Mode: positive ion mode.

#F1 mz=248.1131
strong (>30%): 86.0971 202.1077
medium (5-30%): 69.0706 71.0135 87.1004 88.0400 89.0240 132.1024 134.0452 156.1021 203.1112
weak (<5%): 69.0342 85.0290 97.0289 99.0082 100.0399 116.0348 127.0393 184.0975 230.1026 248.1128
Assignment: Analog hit: 2-(3-carboxypropanoylamino)-3-methylpentanoic acid | CCC(C)C(NC(=O)CCC(=O)O)C(=O)O | [M+H]+ | delta +15.9949 | +O. (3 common, 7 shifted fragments) Formula C10H17NO6, [M+H]+. Treat the relationship as a lead only. It comes off at 5.5 min.
Peak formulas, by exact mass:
- m/z 69.0706 C5H9+
- m/z 71.0135 C3H3O2+
- m/z 86.0971 C5H12N+
- m/z 88.0400 C3H6NO2+
- m/z 89.0240 C3H5O3+
- m/z 100.0399 C4H6NO2+
- m/z 116.0348 C4H6NO3+
- m/z 132.1024 C6H14NO2+
- m/z 134.0452 C4H8NO4+
- m/z 184.0975 C9H14NO3+ loss of CH2O2 + H2O
- m/z 202.1077 C9H16NO4+ loss of CH2O2
- m/z 230.1026 C10H16NO5+ loss of H2O
- m/z 248.1128 C10H18NO6+ (precursor)

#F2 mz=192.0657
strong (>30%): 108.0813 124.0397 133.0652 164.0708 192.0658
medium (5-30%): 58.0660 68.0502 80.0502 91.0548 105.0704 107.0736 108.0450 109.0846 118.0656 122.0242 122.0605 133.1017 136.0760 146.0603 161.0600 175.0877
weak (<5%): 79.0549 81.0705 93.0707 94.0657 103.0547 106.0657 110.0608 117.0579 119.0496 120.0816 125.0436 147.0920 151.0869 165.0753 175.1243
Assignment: Ion formula C10H10NO3+; adduct and structure open. It comes off at 5.5 min.
Peak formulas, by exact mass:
- m/z 68.0502 C4H6N+
- m/z 79.0549 C6H7+
- m/z 80.0502 C5H6N+
- m/z 91.0548 C7H7+
- m/z 105.0704 C8H9+ loss of C2HNO3
- m/z 106.0657 C7H8N+ loss of C3H2O3
- m/z 108.0450 C6H6NO+ loss of C4H4O2
- m/z 108.0813 C7H10N+ loss of C3O3
- m/z 118.0656 C8H8N+ loss of C2H2O3
- m/z 120.0816 C8H10N+ loss of C2O3
- m/z 122.0242 C6H4NO2+ loss of C4H6O
- m/z 122.0605 C7H8NO+ loss of C3H2O2
- m/z 124.0397 C6H6NO2+ loss of C4H4O
- m/z 133.0652 C9H9O+ loss of CHNO2
- m/z 136.0760 C8H10NO+ loss of C2O2
- m/z 146.0603 C9H8NO+ loss of CH2O2
- m/z 164.0708 C9H10NO2+ loss of CO
- m/z 192.0658 C10H10NO3+ (precursor)

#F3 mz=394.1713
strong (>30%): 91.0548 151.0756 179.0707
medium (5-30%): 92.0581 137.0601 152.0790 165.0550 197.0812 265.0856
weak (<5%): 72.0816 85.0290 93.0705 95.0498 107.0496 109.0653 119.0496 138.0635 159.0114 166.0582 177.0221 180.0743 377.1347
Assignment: Likely formula C16H24O10 ([M+NH4]+, ion C16H28NO10+). It comes off at 5.5 min.
Peak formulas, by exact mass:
- m/z 91.0548 C7H7+
- m/z 95.0498 C6H7O+
- m/z 109.0653 C7H9O+
- m/z 137.0601 C8H9O2+
- m/z 151.0756 C9H11O2+
- m/z 165.0550 C9H9O3+
- m/z 179.0707 C10H11O3+
- m/z 197.0812 C10H13O4+

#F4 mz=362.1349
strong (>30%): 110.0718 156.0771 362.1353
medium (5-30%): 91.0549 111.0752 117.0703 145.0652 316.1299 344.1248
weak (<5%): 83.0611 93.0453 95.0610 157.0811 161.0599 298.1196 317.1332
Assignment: Likely formula C17H19N3O6 ([M+H]+, ion C17H20N3O6+). Class: Carboxylic acids and derivatives. It comes off at 5.5 min.
Possible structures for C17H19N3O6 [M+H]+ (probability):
- O=C(CC(O)(Cc1ccccc1)C(=O)O)NC(Cc1cnc[nH]1)C(=O)O (in silico) 0.15
- something else 0.85
Peak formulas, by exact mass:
- m/z 91.0549 C7H7+
- m/z 95.0610 C5H7N2+
- m/z 110.0718 C5H8N3+
- m/z 117.0703 C9H9+
- m/z 145.0652 C10H9O+
- m/z 156.0771 C6H10N3O2+
- m/z 161.0599 C10H9O2+
- m/z 316.1299 C16H18N3O4+ loss of CH2O2
- m/z 344.1248 C17H18N3O5+ loss of H2O
- m/z 362.1353 C17H20N3O6+ (precursor)

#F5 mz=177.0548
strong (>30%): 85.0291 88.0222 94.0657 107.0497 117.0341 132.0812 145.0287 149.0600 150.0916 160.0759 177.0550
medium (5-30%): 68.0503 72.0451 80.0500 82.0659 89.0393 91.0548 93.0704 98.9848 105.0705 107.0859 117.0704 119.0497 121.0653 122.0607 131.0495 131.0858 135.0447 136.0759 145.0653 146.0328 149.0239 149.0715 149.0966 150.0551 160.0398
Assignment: Ion formula C10H9O3+; adduct and structure open. It comes off at 5.5 min.
Peak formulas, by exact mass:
- m/z 85.0291 C4H5O2+ loss of C6H4O
- m/z 89.0393 C7H5+ loss of C3H4O3
- m/z 91.0548 C7H7+ loss of C3H2O3
- m/z 93.0704 C7H9+ loss of C3O3
- m/z 105.0705 C8H9+ loss of C2O3
- m/z 107.0497 C7H7O+ loss of C3H2O2
- m/z 117.0341 C8H5O+ loss of C2H4O2
- m/z 119.0497 C8H7O+ loss of C2H2O2
- m/z 121.0653 C8H9O+ loss of C2O2
- m/z 131.0495 C9H7O+ loss of CH2O2
- m/z 135.0447 C8H7O2+ loss of C2H2O
- m/z 145.0287 C9H5O2+ loss of CH4O
- m/z 149.0239 C8H5O3+ loss of C2H4
- m/z 149.0600 C9H9O2+ loss of CO
- m/z 177.0550 C10H9O3+ (precursor)

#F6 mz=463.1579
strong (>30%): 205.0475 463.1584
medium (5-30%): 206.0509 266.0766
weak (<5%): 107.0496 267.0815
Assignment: Likely formula C21H28O10 ([M+Na]+, ion C21H28NaO10+). It comes off at 5.5 min.
Possible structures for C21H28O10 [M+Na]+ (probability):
- COc1cc(C(O)C(CO)Oc2c(OC)cc(C(O)C(O)CO)cc2OC)ccc1O 0.23
- something else 0.77
Peak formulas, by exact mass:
- m/z 205.0475 C9H10NaO4+
- m/z 266.0766 C11H15NaO6+•
- m/z 463.1584 C21H28NaO10+ (precursor)

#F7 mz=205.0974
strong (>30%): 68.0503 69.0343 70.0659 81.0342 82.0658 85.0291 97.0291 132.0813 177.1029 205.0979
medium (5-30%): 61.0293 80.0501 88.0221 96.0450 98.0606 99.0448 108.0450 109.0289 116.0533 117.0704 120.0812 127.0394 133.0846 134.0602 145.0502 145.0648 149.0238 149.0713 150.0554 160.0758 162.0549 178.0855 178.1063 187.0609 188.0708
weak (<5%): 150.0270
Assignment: Likely formula C11H12N2O2 ([M+H]+, ion C11H13N2O2+). It comes off at 5.5 min.
Possible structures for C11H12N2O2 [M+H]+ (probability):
- O=C1NC2=NCCCC2C12C=COC=C2 0.15
- O=C1C2=CCCNC2OC=C2C=CCN12 0.10
- 7,11-diazatricyclo[7.3.1.02,7]trideca-2,4-diene-6,10-dione, O=c1cccc2n1CC1CC2CN=C1O 0.03
- something else 0.72
Peak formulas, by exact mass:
- m/z 61.0293 C2H5O2+
- m/z 68.0503 C4H6N+
- m/z 69.0343 C4H5O+
- m/z 70.0659 C4H8N+
- m/z 80.0501 C5H6N+
- m/z 81.0342 C5H5O+
- m/z 82.0658 C5H8N+
- m/z 85.0291 C4H5O2+
- m/z 96.0450 C5H6NO+
- m/z 97.0291 C5H5O2+
- m/z 98.0606 C5H8NO+
- m/z 99.0448 C5H7O2+
- m/z 108.0450 C6H6NO+ loss of C5H7NO
- m/z 109.0289 C6H5O2+ loss of C5H8N2
- m/z 117.0704 C9H9+ loss of C2H4N2O2
- m/z 120.0812 C8H10N+ loss of C3H3NO2
- m/z 132.0813 C9H10N+ loss of C2H3NO2
- m/z 134.0602 C8H8NO+ loss of C3H5NO
- m/z 145.0648 C10H9O+ loss of CH4N2O
- m/z 149.0713 C8H9N2O+ loss of C3H4O
- m/z 150.0554 C8H8NO2+ loss of C3H5N
- m/z 160.0758 C10H10NO+ loss of CH3NO
- m/z 162.0549 C9H8NO2+ loss of C2H5N
- m/z 177.1029 C10H13N2O+ loss of CO
- m/z 188.0708 C11H10NO2+ loss of NH3
- m/z 205.0979 C11H13N2O2+ (precursor)

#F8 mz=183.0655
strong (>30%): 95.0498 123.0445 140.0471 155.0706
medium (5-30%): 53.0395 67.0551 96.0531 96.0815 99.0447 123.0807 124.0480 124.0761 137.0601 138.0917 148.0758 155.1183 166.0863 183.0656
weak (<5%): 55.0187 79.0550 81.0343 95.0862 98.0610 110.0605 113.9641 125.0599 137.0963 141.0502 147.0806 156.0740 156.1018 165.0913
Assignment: Likely formula C9H10O4 ([M+H]+, ion C9H11O4+). It comes off at 5.5 min.
Possible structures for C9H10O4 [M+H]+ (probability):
- Syringaldehyde, COc1cc(C=O)cc(OC)c1O 0.14
- 5-hydroxy-2,4-dimethoxybenzaldehyde, COc1cc(OC)c(C=O)cc1O 0.03
- 4-hydroxy-2,5-dimethoxybenzaldehyde, COc1cc(C=O)c(OC)cc1O 0.03
- something else 0.80
Peak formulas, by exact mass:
- m/z 53.0395 C4H5+
- m/z 67.0551 C5H7+
- m/z 95.0498 C6H7O+ loss of C3H4O3
- m/z 95.0862 C7H11+ loss of C2O4
- m/z 99.0447 C5H7O2+ loss of C4H4O2
- m/z 123.0445 C7H7O2+ loss of C2H4O2
- m/z 137.0601 C8H9O2+ loss of CH2O2
- m/z 140.0471 C7H8O3+•
- m/z 155.0706 C8H11O3+ loss of CO
- m/z 183.0656 C9H11O4+ (precursor)

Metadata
Species: Cyrtopodium glutiniferum
MS platform: Q Exactive Plus
Preparation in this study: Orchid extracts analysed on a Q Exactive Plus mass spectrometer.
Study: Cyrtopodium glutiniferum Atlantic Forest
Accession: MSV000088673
